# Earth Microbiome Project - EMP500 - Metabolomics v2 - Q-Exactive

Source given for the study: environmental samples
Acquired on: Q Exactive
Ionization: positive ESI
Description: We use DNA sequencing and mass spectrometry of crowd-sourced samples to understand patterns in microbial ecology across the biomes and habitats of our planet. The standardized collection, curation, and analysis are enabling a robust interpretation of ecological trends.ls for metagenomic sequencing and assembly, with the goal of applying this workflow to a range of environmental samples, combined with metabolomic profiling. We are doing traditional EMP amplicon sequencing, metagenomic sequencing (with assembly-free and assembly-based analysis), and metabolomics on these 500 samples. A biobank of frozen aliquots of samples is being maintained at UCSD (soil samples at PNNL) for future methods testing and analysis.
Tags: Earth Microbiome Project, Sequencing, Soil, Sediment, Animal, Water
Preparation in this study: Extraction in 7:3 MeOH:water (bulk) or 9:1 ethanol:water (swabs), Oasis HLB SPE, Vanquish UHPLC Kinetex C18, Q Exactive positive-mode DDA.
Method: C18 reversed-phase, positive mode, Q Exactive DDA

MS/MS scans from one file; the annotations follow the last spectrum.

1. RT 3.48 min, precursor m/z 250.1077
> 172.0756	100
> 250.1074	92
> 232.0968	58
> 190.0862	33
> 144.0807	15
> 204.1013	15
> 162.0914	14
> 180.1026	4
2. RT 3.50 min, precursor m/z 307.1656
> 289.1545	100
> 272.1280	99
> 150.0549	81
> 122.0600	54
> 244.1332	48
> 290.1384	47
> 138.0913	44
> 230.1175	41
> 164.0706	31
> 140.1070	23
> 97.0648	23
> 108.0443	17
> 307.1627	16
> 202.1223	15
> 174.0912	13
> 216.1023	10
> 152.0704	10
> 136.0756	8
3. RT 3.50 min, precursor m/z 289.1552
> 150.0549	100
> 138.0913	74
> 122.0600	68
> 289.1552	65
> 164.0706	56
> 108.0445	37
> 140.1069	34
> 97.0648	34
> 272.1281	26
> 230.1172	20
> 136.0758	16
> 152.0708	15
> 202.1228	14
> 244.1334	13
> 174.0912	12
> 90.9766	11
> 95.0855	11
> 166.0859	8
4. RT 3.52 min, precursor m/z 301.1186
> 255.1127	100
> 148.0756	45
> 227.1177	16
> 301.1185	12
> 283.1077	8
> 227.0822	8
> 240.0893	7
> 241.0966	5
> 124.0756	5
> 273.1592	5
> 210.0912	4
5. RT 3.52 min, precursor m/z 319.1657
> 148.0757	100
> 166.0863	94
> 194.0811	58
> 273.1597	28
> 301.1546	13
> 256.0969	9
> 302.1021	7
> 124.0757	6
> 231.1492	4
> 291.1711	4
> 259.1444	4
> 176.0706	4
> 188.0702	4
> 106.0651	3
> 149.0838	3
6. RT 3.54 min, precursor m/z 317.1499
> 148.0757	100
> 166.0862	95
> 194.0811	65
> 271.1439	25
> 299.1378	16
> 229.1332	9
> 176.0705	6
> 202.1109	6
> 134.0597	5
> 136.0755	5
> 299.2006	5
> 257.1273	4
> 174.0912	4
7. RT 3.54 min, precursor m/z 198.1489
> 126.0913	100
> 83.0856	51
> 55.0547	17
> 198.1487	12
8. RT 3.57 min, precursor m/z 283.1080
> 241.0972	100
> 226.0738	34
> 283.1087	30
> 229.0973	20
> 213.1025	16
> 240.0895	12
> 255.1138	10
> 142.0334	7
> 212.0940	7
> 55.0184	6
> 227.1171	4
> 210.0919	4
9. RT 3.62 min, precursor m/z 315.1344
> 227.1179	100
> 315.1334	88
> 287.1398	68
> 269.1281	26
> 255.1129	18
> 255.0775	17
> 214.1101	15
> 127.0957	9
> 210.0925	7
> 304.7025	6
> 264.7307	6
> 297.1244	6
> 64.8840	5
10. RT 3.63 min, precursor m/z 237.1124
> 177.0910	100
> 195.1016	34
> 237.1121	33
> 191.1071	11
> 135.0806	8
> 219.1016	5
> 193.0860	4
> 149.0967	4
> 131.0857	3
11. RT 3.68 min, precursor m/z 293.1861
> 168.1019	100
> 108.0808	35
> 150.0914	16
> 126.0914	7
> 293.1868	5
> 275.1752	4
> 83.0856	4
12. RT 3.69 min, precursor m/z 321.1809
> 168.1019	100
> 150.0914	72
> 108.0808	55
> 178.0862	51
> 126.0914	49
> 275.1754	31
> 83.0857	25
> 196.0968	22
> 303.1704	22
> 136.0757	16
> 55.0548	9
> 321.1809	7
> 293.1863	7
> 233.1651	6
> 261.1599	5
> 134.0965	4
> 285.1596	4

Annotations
1 (250.1077): Composition C13H16NO4+; not identified further.
Annotated peaks: 144.0807 C10H10N+ | 162.0914 C10H12NO+ (loss of C3H4O3) | 172.0756 C11H10NO+ (loss of C2H6O3) | 180.1026 C10H14NO2+ (loss of C3H2O2) | 190.0862 C11H12NO2+ (loss of C2H4O2) | 204.1013 C12H14NO2+ (loss of CH2O2) | 232.0968 C13H14NO3+ (loss of H2O) | 250.1074 precursor
2 (307.1656): Composition C16H23N2O4+; not identified further.
Annotated peaks: 97.0648 C6H9O+ | 108.0443 C6H6NO+ | 122.0600 C7H8NO+ | 136.0756 C8H10NO+ | 138.0913 C8H12NO+ | 140.1070 C8H14NO+ | 150.0549 C8H8NO2+ | 152.0704 C8H10NO2+ | 164.0706 C9H10NO2+ | 174.0912 C11H12NO+ | 202.1223 C13H16NO+ | 216.1023 C13H14NO2+ (loss of C3H9NO2) | 230.1175 C14H16NO2+ (loss of C2H7NO2) | 244.1332 C15H18NO2+ (loss of CH5NO2) | 272.1280 C16H18NO3+ (loss of H2O + NH3) | 289.1545 C16H21N2O3+ (loss of H2O) | 290.1384 C16H20NO4+ (loss of NH3) | 307.1627 precursor
3 (289.1552): Composition C16H21N2O3+; not identified further.
Annotated peaks: 95.0855 C7H11+ | 97.0648 C6H9O+ | 108.0445 C6H6NO+ | 122.0600 C7H8NO+ | 136.0758 C8H10NO+ | 138.0913 C8H12NO+ | 140.1069 C8H14NO+ | 150.0549 C8H8NO2+ | 152.0708 C8H10NO2+ | 164.0706 C9H10NO2+ | 166.0859 C9H12NO2+ | 174.0912 C11H12NO+ | 202.1228 C13H16NO+ (loss of C3H5NO2) | 230.1172 C14H16NO2+ (loss of C2H5NO) | 244.1334 C15H18NO2+ (loss of CH3NO) | 272.1281 C16H18NO3+ (loss of NH3) | 289.1552 precursor
4 (301.1186): C16H17N2O4+; most likely C16H16N2O4 as [M+H]+. No structure assigned.
Annotated peaks: 124.0756 C7H10NO+ | 148.0756 C9H10NO+ | 227.0822 C13H11N2O2+ (loss of C3H6O2) | 227.1177 C14H15N2O+ (loss of C2H2O3) | 241.0966 C14H13N2O2+ (loss of C2H4O2) | 255.1127 C15H15N2O2+ (loss of CH2O2) | 283.1077 C16H15N2O3+ (loss of H2O) | 301.1185 precursor
5 (319.1657): C17H23N2O4+; most likely C17H22N2O4 as [M+H]+. No structure assigned.
Annotated peaks: 124.0757 C7H10NO+ | 148.0757 C9H10NO+ | 166.0863 C9H12NO2+ | 194.0811 C10H12NO3+ | 231.1492 C14H19N2O+ (loss of C3H4O3) | 256.0969 C15H14NO3+ (loss of C2H9NO) | 273.1597 C16H21N2O2+ (loss of CH2O2) | 301.1546 C17H21N2O3+ (loss of H2O)
6 (317.1499): Composition C17H21N2O4+; not identified further.
Annotated peaks: 134.0597 C8H8NO+ | 136.0755 C8H10NO+ | 148.0757 C9H10NO+ | 166.0862 C9H12NO2+ | 176.0705 C10H10NO2+ | 194.0811 C10H12NO3+ | 229.1332 C14H17N2O+ (loss of C3H4O3) | 271.1439 C16H19N2O2+ (loss of CH2O2)
7 (198.1489): Composition C11H20NO2+; not identified further.
Annotated peaks: 55.0547 C4H7+ | 83.0856 C6H11+ | 126.0913 C7H12NO+ (loss of C4H8O) | 198.1487 precursor
8 (283.1080): Best ion formula, uncertain: C16H15N2O3+. This ion alone may not settle the call.
Annotated peaks: 55.0184 C3H3O+ | 213.1025 C13H13N2O+ (loss of C3H2O2) | 226.0738 C13H10N2O2+• | 229.0973 C13H13N2O2+ (loss of C3H2O) | 240.0895 C14H12N2O2+• | 241.0972 C14H13N2O2+ (loss of C2H2O) | 255.1138 C15H15N2O2+ (loss of CO) | 283.1087 precursor
9 (315.1344): C17H19N2O4+; most likely C17H18N2O4 as [M+H]+. No structure assigned.
Structure candidates for C17H18N2O4 [M+H]+, most likely first: C=CC1=C(C)C(=O)NC1=Cc1[nH]c(C=O)c(CCC(=O)O)c1C 28% | C=CC1=C(C)C(=Cc2[nH]c(C=O)c(CCC(=O)O)c2C)NC1=O 6% | other 66%
Annotated peaks: 214.1101 C13H14N2O+• | 227.1179 C14H15N2O+ (loss of C3H4O3) | 255.0775 C14H11N2O3+ (loss of C3H8O) | 255.1129 C15H15N2O2+ (loss of C2H4O2) | 269.1281 C16H17N2O2+ (loss of CH2O2) | 287.1398 C16H19N2O3+ (loss of CO) | 297.1244 C17H17N2O3+ (loss of H2O) | 315.1334 precursor
10 (237.1124): C13H17O4+; most likely C13H16O4 as [M+H]+. No structure assigned.
Annotated peaks: 135.0806 C9H11O+ | 177.0910 C11H13O2+ (loss of C2H4O2) | 191.1071 C12H15O2+ (loss of CH2O2) | 193.0860 C11H13O3+ (loss of C2H4O) | 195.1016 C11H15O3+ (loss of C2H2O) | 219.1016 C13H15O3+ (loss of H2O) | 237.1121 precursor
11 (293.1861): Composition C16H25N2O3+; not identified further.
Annotated peaks: 108.0808 C7H10N+ | 126.0914 C7H12NO+ | 150.0914 C9H12NO+ | 168.1019 C9H14NO2+ | 275.1752 C16H23N2O2+ (loss of H2O) | 293.1868 precursor
12 (321.1809): C17H25N2O4+; most likely C17H24N2O4 as [M+H]+. No structure assigned.
Annotated peaks: 55.0548 C4H7+ | 83.0857 C6H11+ | 108.0808 C7H10N+ | 126.0914 C7H12NO+ | 136.0757 C8H10NO+ | 150.0914 C9H12NO+ | 168.1019 C9H14NO2+ | 178.0862 C10H12NO2+ | 196.0968 C10H14NO3+ | 233.1651 C14H21N2O+ (loss of C3H4O3) | 261.1599 C15H21N2O2+ (loss of C2H4O2) | 275.1754 C16H23N2O2+ (loss of CH2O2) | 293.1863 C16H25N2O3+ (loss of CO) | 303.1704 C17H23N2O3+ (loss of H2O) | 321.1809 precursor
